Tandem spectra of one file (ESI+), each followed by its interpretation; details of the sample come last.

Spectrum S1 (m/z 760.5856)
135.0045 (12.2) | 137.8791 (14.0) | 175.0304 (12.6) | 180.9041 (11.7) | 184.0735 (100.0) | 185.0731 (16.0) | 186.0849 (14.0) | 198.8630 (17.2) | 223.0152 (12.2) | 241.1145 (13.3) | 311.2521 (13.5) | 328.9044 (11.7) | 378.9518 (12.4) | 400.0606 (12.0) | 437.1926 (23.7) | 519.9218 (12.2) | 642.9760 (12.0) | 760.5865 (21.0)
Fragments are those of a phosphatidylcholine. Mass fits PC 34:1, C42H82NO8P, as [M+H]+. Sum composition; the individual chains are not resolved. RT 372 s.

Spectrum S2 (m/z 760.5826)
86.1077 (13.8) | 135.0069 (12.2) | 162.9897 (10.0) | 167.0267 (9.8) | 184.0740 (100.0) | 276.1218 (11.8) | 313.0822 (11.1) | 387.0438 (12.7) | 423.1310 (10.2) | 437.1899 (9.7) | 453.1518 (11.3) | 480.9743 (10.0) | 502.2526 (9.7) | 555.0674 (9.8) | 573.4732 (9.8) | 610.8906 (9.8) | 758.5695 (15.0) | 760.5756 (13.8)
Fragments are those of a phosphatidylcholine. Mass fits PC 34:1, C42H82NO8P, as [M+H]+. RT 374 s.

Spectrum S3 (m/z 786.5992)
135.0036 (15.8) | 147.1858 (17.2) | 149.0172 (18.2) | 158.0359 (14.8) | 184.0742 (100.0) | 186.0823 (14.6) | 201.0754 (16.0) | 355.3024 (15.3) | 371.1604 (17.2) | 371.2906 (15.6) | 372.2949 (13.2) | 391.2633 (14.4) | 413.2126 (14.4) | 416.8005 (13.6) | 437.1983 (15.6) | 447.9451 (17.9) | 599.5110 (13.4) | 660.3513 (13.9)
Level 3: PC 36:2 | C44H84NO8P | [M+H]+. RT 374 s.
Assigned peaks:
201.0754: C9H13O5+
371.2906: C25H39O2+
391.2633: C27H35O2+
599.5110: C36H72O4P+ (C8H13NO4 lost)

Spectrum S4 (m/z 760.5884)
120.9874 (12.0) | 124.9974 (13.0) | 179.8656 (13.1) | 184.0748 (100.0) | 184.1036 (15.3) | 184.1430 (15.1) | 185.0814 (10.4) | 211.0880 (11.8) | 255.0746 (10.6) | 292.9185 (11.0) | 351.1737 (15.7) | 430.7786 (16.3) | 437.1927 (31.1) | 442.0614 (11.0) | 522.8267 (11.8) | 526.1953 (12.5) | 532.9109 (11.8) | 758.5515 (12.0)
Lipid: PC 34:1 (C42H82NO8P, [M+H]+). RT 379 s.
Assigned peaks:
185.0814: C9H13O4+

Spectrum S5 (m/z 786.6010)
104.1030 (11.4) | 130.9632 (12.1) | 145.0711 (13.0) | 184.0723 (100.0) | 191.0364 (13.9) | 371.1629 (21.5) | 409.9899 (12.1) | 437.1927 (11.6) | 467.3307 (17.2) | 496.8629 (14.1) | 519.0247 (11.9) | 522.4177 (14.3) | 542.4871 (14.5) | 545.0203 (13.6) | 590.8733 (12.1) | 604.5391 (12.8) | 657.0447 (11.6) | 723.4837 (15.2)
phosphatidylcholine; PC 36:2; C44H84NO8P; [M+H]+. RT 392 s.
Assigned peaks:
467.3307: C27H48O4P+

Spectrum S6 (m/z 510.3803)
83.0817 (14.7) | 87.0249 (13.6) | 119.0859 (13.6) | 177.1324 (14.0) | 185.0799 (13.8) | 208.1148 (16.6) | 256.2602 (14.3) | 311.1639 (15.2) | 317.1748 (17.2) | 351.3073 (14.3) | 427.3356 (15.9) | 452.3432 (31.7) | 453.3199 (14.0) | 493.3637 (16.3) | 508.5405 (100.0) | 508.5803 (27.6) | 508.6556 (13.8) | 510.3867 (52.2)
Not annotated. RT 501 s.

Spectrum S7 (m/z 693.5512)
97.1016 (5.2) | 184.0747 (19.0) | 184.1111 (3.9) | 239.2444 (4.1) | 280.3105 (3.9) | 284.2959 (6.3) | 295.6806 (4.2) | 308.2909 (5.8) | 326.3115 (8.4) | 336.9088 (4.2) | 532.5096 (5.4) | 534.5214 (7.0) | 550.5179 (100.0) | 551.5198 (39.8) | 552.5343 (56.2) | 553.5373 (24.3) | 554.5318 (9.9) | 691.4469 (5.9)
Ion formula C37H78N2O7P+; adduct and structure open. Estimated probability 0.98. RT 509 s.
Assigned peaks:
97.1016: C7H13+
284.2959: C18H38NO+
532.5096: C35H66NO2+ (C2H12NO5P lost)
534.5214: C35H68NO2+ (C2H10NO5P lost)
550.5179: C35H68NO3+ (C2H10NO4P lost)
552.5343: C35H70NO3+ (C2H8NO4P lost)

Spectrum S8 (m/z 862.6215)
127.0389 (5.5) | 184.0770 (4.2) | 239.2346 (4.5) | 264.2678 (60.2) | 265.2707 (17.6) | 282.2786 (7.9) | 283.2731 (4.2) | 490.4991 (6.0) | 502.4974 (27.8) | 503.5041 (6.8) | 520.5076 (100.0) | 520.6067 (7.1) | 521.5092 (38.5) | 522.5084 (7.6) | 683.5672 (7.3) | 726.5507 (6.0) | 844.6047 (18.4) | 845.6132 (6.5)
C46H87NO13, [M+H]+: Hex2Cer 18:1;O2/16:0 or an isomer (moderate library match). RT 626 s.
Assigned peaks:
264.2678: C18H34N+
282.2786: C18H36NO+
490.4991: C33H64NO+
502.4974: C34H64NO+
520.5076: C34H66NO2+

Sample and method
Source given for the study: Homo sapiens
MS platform: maXis
Study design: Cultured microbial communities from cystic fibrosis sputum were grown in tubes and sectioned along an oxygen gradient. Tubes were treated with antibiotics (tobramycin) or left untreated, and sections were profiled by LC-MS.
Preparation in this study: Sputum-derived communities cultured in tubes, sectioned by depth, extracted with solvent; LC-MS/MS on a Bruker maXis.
Material: sputum culture section
Treatment: tobramycin
Title: 3D WinCF Tubes
MassIVE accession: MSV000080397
